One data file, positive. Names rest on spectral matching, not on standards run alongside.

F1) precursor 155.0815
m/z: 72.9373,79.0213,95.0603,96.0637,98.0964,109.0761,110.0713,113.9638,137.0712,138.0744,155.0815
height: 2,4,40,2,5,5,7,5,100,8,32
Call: Likely formula C7H10N2O2 ([M+H]+, ion C7H11N2O2+). It comes off at 0.3 min.
Annotated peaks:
m/z 155.0815 C7H11N2O2+ (precursor)
m/z 137.0712 C7H9N2O+ (loss of H2O)
m/z 109.0761 C6H9N2+ (loss of CH2O2)
m/z 95.0603 C5H7N2+ (loss of C2H4O2)
Structure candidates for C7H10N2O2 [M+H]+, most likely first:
3-(1-methylimidazol-4-yl)propanoic acid, Cn1cnc(CCC(=O)O)c1: 0.13
not listed: 0.87

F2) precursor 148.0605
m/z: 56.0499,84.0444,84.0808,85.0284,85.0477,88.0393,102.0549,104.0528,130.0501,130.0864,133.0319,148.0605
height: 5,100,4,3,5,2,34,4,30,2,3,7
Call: [M+H]+, C5H9NO4, NC(CCC(=O)O)C(=O)O, glutamic acid [level 2] Regioisomers cannot be ruled out by MS2. Belongs to Organic acids and derivatives / Carboxylic acids and derivatives. It comes off at 0.3 min.
Annotated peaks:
m/z 148.0605 C5H10NO4+ (precursor)
m/z 130.0501 C5H8NO3+ (loss of H2O)
m/z 102.0549 C4H8NO2+ (loss of CH2O2)
m/z 85.0284 C4H5O2+ (loss of CH5NO2)
m/z 84.0444 C4H6NO+ (loss of CH2O2 + H2O)
m/z 56.0499 C3H6N+ (loss of C2H4O4)

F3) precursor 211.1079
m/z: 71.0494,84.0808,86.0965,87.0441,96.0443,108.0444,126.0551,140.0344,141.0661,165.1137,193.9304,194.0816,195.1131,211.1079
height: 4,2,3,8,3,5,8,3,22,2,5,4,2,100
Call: Composition C10H15N2O3+; not identified further. It comes off at 0.3 min.
Annotated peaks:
m/z 211.1079 C10H15N2O3+ (precursor)
m/z 194.0816 C10H12NO3+ (loss of NH3)
m/z 141.0661 C6H9N2O2+ (loss of C4H6O)
m/z 140.0344 C6H6NO3+ (loss of C4H9N)
m/z 126.0551 C6H8NO2+ (loss of C4H7NO)
m/z 108.0444 C6H6NO+
m/z 96.0443 C5H6NO+
m/z 87.0441 C4H7O2+
m/z 86.0965 C5H12N+
m/z 84.0808 C5H10N+
m/z 71.0494 C4H7O+

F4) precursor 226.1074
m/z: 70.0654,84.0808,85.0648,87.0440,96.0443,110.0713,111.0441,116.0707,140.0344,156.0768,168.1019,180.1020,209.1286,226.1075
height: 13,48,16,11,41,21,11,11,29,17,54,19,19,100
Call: Likely formula C11H15NO4 ([M+H]+, ion C11H16NO4+). It comes off at 0.3 min.
Annotated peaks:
m/z 226.1075 C11H16NO4+ (precursor)
m/z 180.1020 C10H14NO2+ (loss of CH2O2)
m/z 168.1019 C9H14NO2+ (loss of C2H2O2)
m/z 140.0344 C6H6NO3+ (loss of C5H10O)
m/z 116.0707 C5H10NO2+
m/z 111.0441 C6H7O2+
m/z 96.0443 C5H6NO+
m/z 87.0440 C4H7O2+
m/z 85.0648 C5H9O+
m/z 84.0808 C5H10N+
m/z 70.0654 C4H8N+

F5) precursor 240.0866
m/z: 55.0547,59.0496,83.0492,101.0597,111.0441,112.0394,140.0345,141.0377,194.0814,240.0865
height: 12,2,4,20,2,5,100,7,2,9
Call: Likely formula C11H13NO5 ([M+H]+, ion C11H14NO5+). Likely class: Pyridines and derivatives. It comes off at 0.4 min.
Annotated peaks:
m/z 240.0865 C11H14NO5+ (precursor)
m/z 140.0345 C6H6NO3+
m/z 112.0394 C5H6NO2+
m/z 101.0597 C5H9O2+
m/z 83.0492 C5H7O+
m/z 55.0547 C4H7+

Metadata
Source: Homo sapiens
Acquired on: Q Exactive
Clinical group: schizophrenia
Method: positive mode, Q Exactive
Material: stool
Data set: Schizophrenia and aging study
